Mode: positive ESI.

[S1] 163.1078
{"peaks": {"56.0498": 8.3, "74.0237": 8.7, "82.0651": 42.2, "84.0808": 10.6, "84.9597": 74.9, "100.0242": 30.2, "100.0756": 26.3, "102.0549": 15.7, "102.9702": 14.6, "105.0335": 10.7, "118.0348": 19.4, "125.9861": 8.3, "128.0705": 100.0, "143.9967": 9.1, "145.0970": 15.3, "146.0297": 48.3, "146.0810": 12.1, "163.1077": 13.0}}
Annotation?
Ion C6H15N2O3+, likely [M+H]+ of C6H14N2O3; structure open. Likely class: Carboxylic acids and derivatives. Estimated probability 0.97. RT = 0.5 min.
Fragment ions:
56.0498: C3H6N+
74.0237: C2H4NO2+ (C4H11NO lost)
82.0651: C5H8N+ (CH7NO3 lost)
84.0808: C5H10N+ (CH5NO3 lost)
100.0756: C5H10NO+ (CH5NO2 lost)
102.0549: C4H8NO2+ (C2H7NO lost)
128.0705: C6H10NO2+ (H2O + NH3 lost)
145.0970: C6H13N2O2+ (H2O lost)
146.0810: C6H12NO3+ (NH3 lost)
163.1077: C6H15N2O3+ precursor
Candidates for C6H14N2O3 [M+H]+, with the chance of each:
5-hydroxylysine, NCC(O)CCC(N)C(=O)O, p=0.37
2,6-diamino-6-hydroxyhexanoic acid, NC(O)CCCC(N)C(=O)O, p=0.05
other, p=0.58

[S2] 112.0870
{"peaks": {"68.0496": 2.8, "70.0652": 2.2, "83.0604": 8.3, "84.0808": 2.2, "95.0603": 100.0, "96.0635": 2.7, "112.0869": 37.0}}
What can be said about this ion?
Ion formula C5H10N3+; adduct and structure open. Likely class: Organonitrogen compounds. Estimated probability 1.00. RT = 0.6 min.
Fragment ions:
83.0604: C4H7N2+ (CH3N lost)
95.0603: C5H7N2+ (NH3 lost)
112.0869: C5H10N3+ precursor

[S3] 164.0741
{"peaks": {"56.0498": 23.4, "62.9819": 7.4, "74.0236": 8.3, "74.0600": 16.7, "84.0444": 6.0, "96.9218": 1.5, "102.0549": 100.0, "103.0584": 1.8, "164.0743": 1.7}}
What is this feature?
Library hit: S-methylmethionine; C6H14NO2S; [M]+; C[S+](C)CCC(N)C(=O)O. RT = 0.6 min.
Fragment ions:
56.0498: C3H6N+
74.0236: C2H4NO2+ (C4H10S lost)
74.0600: C3H8NO+ (C3H6OS lost)
84.0444: C4H6NO+ (C2H8OS lost)
102.0549: C4H8NO2+ from *CCC(N)C(=O)O
164.0743: C6H14NO2S+ precursor

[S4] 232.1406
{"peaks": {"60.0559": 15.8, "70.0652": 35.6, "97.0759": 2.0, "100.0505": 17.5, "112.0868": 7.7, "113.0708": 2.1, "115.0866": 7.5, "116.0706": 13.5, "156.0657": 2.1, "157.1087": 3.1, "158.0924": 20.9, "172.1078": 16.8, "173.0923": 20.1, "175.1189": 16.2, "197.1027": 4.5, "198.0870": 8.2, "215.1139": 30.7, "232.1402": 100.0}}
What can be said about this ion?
Ion formula C8H18N5O3+; adduct and structure open. Likely class: Carboxylic acids and derivatives. Estimated probability 1.00. RT = 0.6 min.
Fragment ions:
70.0652: C4H8N+
97.0759: C5H9N2+
100.0505: C3H6N3O+
112.0868: C5H10N3+
113.0708: C5H9N2O+
115.0866: C5H11N2O+
116.0706: C5H10NO2+
157.1087: C6H13N4O+ (C2H5NO2 lost)
158.0924: C6H12N3O2+ (C2H6N2O lost)
172.1078: C7H14N3O2+ (CH4N2O lost)
173.0923: C7H13N2O3+ (CH5N3 lost)
175.1189: C6H15N4O2+ (C2H3NO lost)
197.1027: C8H13N4O2+ (H2O + NH3 lost)
215.1139: C8H15N4O3+ (NH3 lost)
232.1402: C8H18N5O3+ precursor

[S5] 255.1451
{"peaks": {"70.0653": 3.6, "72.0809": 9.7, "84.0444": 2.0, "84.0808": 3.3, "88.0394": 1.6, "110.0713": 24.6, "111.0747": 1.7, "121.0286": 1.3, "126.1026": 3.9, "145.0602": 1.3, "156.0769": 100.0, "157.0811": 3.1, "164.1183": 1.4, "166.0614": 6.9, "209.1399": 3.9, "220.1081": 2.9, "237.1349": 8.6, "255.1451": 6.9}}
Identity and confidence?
Ion formula C11H19N4O3+; adduct and structure open. Likely class: Carboxylic acids and derivatives. Estimated probability 1.00. RT = 0.7 min.
Fragment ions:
72.0809: C4H10N+
110.0713: C5H8N3+
156.0769: C6H10N3O2+ (C5H9NO lost)
166.0614: C7H8N3O2+ (C4H11NO lost)
237.1349: C11H17N4O2+ (H2O lost)
255.1451: C11H19N4O3+ precursor

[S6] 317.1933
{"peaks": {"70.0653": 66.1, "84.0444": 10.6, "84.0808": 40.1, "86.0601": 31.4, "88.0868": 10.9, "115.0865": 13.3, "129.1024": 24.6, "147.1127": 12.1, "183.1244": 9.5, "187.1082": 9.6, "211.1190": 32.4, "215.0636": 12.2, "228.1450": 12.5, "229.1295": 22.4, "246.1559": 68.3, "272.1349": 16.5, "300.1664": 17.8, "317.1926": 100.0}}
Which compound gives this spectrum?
Ion C12H25N6O4+, likely [M+H]+ of C12H24N6O4; structure open. Estimated probability 0.96. RT = 0.7 min.
Fragment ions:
70.0653: C4H8N+
84.0444: C4H6NO+
84.0808: C5H10N+
86.0601: C4H8NO+
88.0868: C3H10N3+
115.0865: C5H11N2O+
129.1024: C6H13N2O+
147.1127: C6H15N2O2+
183.1244: C8H15N4O+
187.1082: C8H15N2O3+
211.1190: C9H15N4O2+
228.1450: C9H18N5O2+ (C3H7NO2 lost)
229.1295: C9H17N4O3+ (C3H8N2O lost)
246.1559: C9H20N5O3+ (C3H5NO lost)
272.1349: C10H18N5O4+ (C2H7N lost)
300.1664: C12H22N5O4+ (NH3 lost)
317.1926: C12H25N6O4+ precursor

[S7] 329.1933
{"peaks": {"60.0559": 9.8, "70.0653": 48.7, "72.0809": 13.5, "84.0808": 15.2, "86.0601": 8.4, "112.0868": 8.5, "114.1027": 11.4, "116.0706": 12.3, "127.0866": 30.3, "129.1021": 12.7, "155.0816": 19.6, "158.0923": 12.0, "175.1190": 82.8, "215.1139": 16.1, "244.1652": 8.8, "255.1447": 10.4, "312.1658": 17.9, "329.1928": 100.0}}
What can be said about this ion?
Ion C13H25N6O4+, likely [M+H]+ of C13H24N6O4; structure open. Likely class: Polypeptides. Estimated probability 0.95. RT = 0.7 min.
Fragment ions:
70.0653: C4H8N+
72.0809: C4H10N+
84.0808: C5H10N+
86.0601: C4H8NO+
112.0868: C5H10N3+
114.1027: C5H12N3+
116.0706: C5H10NO2+
127.0866: C6H11N2O+
129.1021: C6H13N2O+
155.0816: C7H11N2O2+
158.0923: C6H12N3O2+
175.1190: C6H15N4O2+
215.1139: C8H15N4O3+
244.1652: C11H22N3O3+ (C2H3N3O lost)
255.1447: C11H19N4O3+ (C2H6N2O lost)
312.1658: C13H22N5O4+ (NH3 lost)
329.1928: C13H25N6O4+ precursor
Candidates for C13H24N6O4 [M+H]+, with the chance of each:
H-Gly-Pro-Arg-OH, NCC(=O)N1CCCC1C(=O)NC(CCCN=C(N)N)C(=O)O, p=0.24
prolylglycylarginine, NC(N)=NCCCC(NC(=O)CNC(=O)C1CCCN1)C(=O)O, p=0.04
other, p=0.72

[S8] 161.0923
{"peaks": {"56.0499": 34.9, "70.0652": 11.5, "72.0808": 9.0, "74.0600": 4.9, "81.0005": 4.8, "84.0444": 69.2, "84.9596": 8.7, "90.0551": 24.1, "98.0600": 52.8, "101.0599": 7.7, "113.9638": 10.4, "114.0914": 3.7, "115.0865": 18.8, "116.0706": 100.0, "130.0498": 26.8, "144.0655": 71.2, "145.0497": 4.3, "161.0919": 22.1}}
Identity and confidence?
Level 3: related to the [M+H]+ ion of Glutamic acid gamma methyl ester, COC(=O)CCC(N)C(=O)O, with +HN -O (-0.9840 Da). 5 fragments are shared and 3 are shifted. Likely C6H12N2O3, observed as [M+H]+. Treat the relationship as a lead only. RT = 0.7 min.
Fragment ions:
56.0499: C3H6N+
84.0444: C4H6NO+ (C2H7NO2 lost)
98.0600: C5H8NO+ (CH5NO2 lost)
115.0865: C5H11N2O+ (CH2O2 lost)
116.0706: C5H10NO2+ (CH3NO lost)
130.0498: C5H8NO3+ (CH5N lost)
144.0655: C6H10NO3+ (NH3 lost)
161.0919: C6H13N2O3+ precursor

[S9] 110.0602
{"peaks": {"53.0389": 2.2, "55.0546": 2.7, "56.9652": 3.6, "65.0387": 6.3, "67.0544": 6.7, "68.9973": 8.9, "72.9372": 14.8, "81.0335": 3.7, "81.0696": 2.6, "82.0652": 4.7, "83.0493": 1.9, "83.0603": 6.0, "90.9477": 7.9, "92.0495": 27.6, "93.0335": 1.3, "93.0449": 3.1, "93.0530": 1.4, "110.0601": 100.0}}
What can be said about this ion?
Ion C6H8NO+, likely [M+H]+ of C6H7NO; structure open. Estimated probability 0.99. RT = 1.2 min.
Fragment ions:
53.0389: C4H5+ (C2H3NO lost)
55.0546: C4H7+ (C2HNO lost)
65.0387: C5H5+ (CH3NO lost)
67.0544: C5H7+ (HNCO lost)
81.0335: C5H5O+ (CH3N lost)
82.0652: C5H8N+ (CO lost)
83.0493: C5H7O+ (HCN lost)
92.0495: C6H6N+ (H2O lost)
93.0335: C6H5O+ (NH3 lost)
110.0601: C6H8NO+ precursor

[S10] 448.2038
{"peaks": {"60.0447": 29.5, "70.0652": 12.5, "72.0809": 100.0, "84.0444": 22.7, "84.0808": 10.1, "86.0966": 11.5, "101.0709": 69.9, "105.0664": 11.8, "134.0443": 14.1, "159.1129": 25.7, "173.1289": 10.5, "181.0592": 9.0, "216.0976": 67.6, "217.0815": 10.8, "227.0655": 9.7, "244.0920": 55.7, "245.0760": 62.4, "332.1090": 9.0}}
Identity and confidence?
Ion C17H30N5O9+, likely [M+H]+ of C17H29N5O9; structure open. Likely class: Carboxylic acids and derivatives. Estimated probability 0.99. RT = 1.3 min.
Fragment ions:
60.0447: C2H6NO+
70.0652: C4H8N+
72.0809: C4H10N+
84.0444: C4H6NO+
84.0808: C5H10N+
86.0966: C5H12N+
101.0709: C4H9N2O+
105.0664: C3H9N2O2+
134.0443: C4H8NO4+
159.1129: C7H15N2O2+
173.1289: C8H17N2O2+
216.0976: C8H14N3O4+
217.0815: C8H13N2O5+
227.0655: C9H11N2O5+
244.0920: C9H14N3O5+
245.0760: C9H13N2O6+
332.1090: C12H18N3O8+
Candidates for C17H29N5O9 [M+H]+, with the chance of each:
CC(C)C(N)C(=O)NC(CO)C(=O)NC(CCC(N)=O)C(=O)NC(CC(=O)O)C(=O)O (in silico), p=0.15
other, p=0.85

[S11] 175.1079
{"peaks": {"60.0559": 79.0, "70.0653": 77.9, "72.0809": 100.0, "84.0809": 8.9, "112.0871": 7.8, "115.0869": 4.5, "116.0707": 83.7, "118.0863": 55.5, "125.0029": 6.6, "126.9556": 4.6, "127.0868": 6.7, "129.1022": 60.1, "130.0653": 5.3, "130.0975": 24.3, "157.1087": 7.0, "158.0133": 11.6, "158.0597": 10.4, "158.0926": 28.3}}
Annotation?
Ion C7H15N2O3+, likely [M+H]+ of C7H14N2O3; structure open. Likely class: Carboxylic acids and derivatives. Estimated probability 0.98. RT = 1.4 min.
Fragment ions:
70.0653: C4H8N+
72.0809: C4H10N+
84.0809: C5H10N+ (C2H5NO3 lost)
115.0869: C5H11N2O+ (C2H4O2 lost)
116.0707: C5H10NO2+ (C2H5NO lost)
118.0863: C5H12NO2+ (C2H3NO lost)
127.0868: C6H11N2O+ (CH4O2 lost)
129.1022: C6H13N2O+ (CH2O2 lost)
Candidates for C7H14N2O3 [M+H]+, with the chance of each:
Gly-Val, CC(C)C(NC(=O)CN)C(=O)O, p=0.50
other, p=0.50

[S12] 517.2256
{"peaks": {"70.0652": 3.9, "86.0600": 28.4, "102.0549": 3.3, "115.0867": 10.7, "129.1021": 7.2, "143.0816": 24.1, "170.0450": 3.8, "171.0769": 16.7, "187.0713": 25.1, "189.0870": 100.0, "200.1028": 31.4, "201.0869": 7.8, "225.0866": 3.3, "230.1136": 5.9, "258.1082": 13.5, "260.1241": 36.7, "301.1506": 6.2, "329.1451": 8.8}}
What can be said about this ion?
Ion C20H33N6O10+, likely [M+H]+ of C20H32N6O10; structure open. Estimated probability 0.95. RT = 1.5 min.
Fragment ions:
86.0600: C4H8NO+
115.0867: C5H11N2O+
129.1021: C6H13N2O+
143.0816: C6H11N2O2+
171.0769: C7H11N2O3+
187.0713: C7H11N2O4+
189.0870: C7H13N2O4+
200.1028: C8H14N3O3+
201.0869: C8H13N2O4+
230.1136: C9H16N3O4+
258.1082: C10H16N3O5+
260.1241: C10H18N3O5+
301.1506: C12H21N4O5+

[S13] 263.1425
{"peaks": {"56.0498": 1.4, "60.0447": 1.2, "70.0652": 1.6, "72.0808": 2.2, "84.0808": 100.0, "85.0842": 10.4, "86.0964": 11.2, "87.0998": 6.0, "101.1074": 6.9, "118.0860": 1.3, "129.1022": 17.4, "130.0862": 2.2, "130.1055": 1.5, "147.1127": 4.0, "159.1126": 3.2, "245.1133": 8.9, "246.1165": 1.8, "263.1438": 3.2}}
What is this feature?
Ion C11H23N2O3S+, likely [M+H]+ of C11H22N2O3S; structure open. Likely class: Carboxylic acids and derivatives. Estimated probability 0.74. RT = 1.5 min.
Fragment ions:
84.0808: C5H10N+
86.0964: C5H12N+
101.1074: C5H13N2+
129.1022: C6H13N2O+
263.1438: C11H23N2O3S+ precursor

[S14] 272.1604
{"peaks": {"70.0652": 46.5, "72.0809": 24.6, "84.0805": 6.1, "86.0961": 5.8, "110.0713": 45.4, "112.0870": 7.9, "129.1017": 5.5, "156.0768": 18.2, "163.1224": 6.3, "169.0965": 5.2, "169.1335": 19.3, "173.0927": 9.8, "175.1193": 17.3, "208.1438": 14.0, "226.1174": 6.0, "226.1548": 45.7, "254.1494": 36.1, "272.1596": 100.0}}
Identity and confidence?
Ion C12H22N3O4+, likely [M+H]+ of C12H21N3O4; structure open. Estimated probability 0.78. RT = 1.5 min.
Fragment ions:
70.0652: C4H8N+
72.0809: C4H10N+
84.0805: C5H10N+
86.0961: C5H12N+
110.0713: C5H8N3+
112.0870: C5H10N3+
129.1017: C6H13N2O+
156.0768: C6H10N3O2+
163.1224: C10H15N2+
169.0965: C8H13N2O2+
169.1335: C9H17N2O+
173.0927: C7H13N2O3+ (C5H9NO lost)
208.1438: C11H18N3O+ (CH2O2 + H2O lost)
226.1548: C11H20N3O2+ (CH2O2 lost)
254.1494: C12H20N3O3+ (H2O lost)
272.1596: C12H22N3O4+ precursor

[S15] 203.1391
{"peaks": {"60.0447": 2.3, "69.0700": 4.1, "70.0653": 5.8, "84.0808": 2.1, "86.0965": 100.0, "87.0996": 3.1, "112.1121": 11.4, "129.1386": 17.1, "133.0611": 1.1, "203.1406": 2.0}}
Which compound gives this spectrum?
Ion formula C9H19N2O3+; adduct and structure open. Likely class: Carboxylic acids and derivatives. Estimated probability 1.00. RT = 1.6 min.
Fragment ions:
69.0700: C5H9+
70.0653: C4H8N+
86.0965: C5H12N+
112.1121: C7H14N+ (C2H5NO3 lost)
129.1386: C7H17N2+ (C2H2O3 lost)
203.1406: C9H19N2O3+ precursor

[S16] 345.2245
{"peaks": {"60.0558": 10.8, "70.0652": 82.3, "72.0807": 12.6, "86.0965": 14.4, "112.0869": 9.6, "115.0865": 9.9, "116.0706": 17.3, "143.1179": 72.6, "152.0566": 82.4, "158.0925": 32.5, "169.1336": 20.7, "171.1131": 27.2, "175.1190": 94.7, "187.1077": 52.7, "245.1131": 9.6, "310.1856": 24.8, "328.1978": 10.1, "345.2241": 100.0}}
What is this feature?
Ion C14H29N6O4+, likely [M+H]+ of C14H28N6O4; structure open. Likely class: Polypeptides. Estimated probability 0.99. RT = 1.6 min.
Fragment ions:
70.0652: C4H8N+
72.0807: C4H10N+
86.0965: C5H12N+
112.0869: C5H10N3+
115.0865: C5H11N2O+
116.0706: C5H10NO2+
143.1179: C7H15N2O+
152.0566: C5H6N5O+
158.0925: C6H12N3O2+
169.1336: C9H17N2O+
171.1131: C8H15N2O2+
175.1190: C6H15N4O2+
187.1077: C8H15N2O3+
328.1978: C14H26N5O4+ (NH3 lost)
345.2241: C14H29N6O4+ precursor

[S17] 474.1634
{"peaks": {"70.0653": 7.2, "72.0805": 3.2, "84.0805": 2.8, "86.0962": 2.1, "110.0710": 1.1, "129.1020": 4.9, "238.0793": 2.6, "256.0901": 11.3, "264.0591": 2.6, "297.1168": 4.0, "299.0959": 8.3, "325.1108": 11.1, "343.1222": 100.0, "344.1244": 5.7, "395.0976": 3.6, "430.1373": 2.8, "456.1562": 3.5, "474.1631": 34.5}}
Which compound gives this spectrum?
Ion C16H29N5NaO8S+, likely [M+Na]+ of C16H29N5O8S; structure open. Estimated probability 0.98. RT = 1.9 min.
Fragment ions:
70.0653: C4H8N+
129.1020: C6H13N2O+
325.1108: C11H18N4NaO6+
343.1222: C11H20N4NaO7+
474.1631: C16H29N5NaO8S+ precursor

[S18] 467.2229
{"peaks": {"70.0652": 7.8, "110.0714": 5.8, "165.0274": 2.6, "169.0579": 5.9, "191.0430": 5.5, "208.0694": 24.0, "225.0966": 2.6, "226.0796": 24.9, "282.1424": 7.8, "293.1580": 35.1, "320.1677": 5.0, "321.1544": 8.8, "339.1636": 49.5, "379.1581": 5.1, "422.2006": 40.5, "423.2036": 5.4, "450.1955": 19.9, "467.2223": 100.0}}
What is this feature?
Ion C18H32N6NaO7+, likely [M+Na]+ of C18H32N6O7; structure open. Estimated probability 0.97. RT = 2.0 min.
Fragment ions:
70.0652: C4H8N+
110.0714: C5H8N3+
165.0274: C5H6N2NaO3+
169.0579: C5H10N2NaO3+
191.0430: C7H8N2NaO3+
208.0694: C7H11N3NaO3+
226.0796: C7H13N3NaO4+
282.1424: C11H21N3NaO4+
293.1580: C12H22N4NaO3+
320.1677: C12H27NNaO7+
321.1544: C15H24NNaO5+•
339.1636: C13H24N4NaO5+
379.1581: C15H24N4NaO6+ (C3H8N2O lost)
422.2006: C17H29N5NaO6+ (CH3NO lost)
450.1955: C18H29N5NaO7+ (NH3 lost)
467.2223: C18H32N6NaO7+ precursor

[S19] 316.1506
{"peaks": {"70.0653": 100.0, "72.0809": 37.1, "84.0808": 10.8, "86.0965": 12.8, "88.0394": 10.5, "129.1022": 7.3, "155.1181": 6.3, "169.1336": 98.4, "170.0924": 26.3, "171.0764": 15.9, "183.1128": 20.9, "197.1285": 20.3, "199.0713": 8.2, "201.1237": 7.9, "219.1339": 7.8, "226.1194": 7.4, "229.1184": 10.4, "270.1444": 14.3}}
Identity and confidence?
Ion formula C13H22N3O6+; adduct and structure open. Estimated probability 0.98. RT = 2.0 min.
Fragment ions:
70.0653: C4H8N+
72.0809: C4H10N+
84.0808: C5H10N+
86.0965: C5H12N+
88.0394: C3H6NO2+
129.1022: C6H13N2O+
155.1181: C8H15N2O+
169.1336: C9H17N2O+
170.0924: C7H12N3O2+
171.0764: C7H11N2O3+
183.1128: C9H15N2O2+
197.1285: C10H17N2O2+
199.0713: C8H11N2O4+
201.1237: C9H17N2O3+
219.1339: C9H19N2O4+ (C4H3NO2 lost)
226.1194: C10H16N3O3+ (C3H6O3 lost)
229.1184: C10H17N2O4+ (C3H5NO2 lost)
270.1444: C12H20N3O4+ (CH2O2 lost)
Candidates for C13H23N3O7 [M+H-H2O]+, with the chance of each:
Asp-Thr-Val, CC(C)C(NC(=O)C(NC(=O)C(N)CC(=O)O)C(C)O)C(=O)O, p=0.18
other, p=0.82

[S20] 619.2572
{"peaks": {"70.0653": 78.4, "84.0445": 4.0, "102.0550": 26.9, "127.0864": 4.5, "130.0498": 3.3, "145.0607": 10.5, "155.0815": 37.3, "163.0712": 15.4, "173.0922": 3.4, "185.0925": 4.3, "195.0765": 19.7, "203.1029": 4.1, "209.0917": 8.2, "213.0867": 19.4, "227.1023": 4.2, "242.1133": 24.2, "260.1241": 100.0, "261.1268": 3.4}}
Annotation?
Ion formula C24H39N6O13+; adduct and structure open. Likely class: Polypeptides. Estimated probability 0.99. RT = 2.0 min.
Fragment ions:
70.0653: C4H8N+
84.0445: C4H6NO+
102.0550: C4H8NO2+
127.0864: C6H11N2O+
145.0607: C5H9N2O3+
155.0815: C7H11N2O2+
163.0712: C5H11N2O4+
185.0925: C8H13N2O3+
195.0765: C9H11N2O3+
203.1029: C8H15N2O4+
209.0917: C10H13N2O3+
213.0867: C9H13N2O4+
227.1023: C10H15N2O4+
242.1133: C10H16N3O4+
260.1241: C10H18N3O5+

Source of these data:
Source given for the study: Mammalia
Instrument: Q Exactive
Study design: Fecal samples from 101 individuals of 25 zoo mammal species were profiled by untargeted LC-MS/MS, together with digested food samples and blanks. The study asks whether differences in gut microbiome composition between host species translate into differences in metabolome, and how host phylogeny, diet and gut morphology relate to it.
Material: in vitro digested food
Extract: 50% methanol
Method: LC-MS/MS, Q Exactive, DDA
Title: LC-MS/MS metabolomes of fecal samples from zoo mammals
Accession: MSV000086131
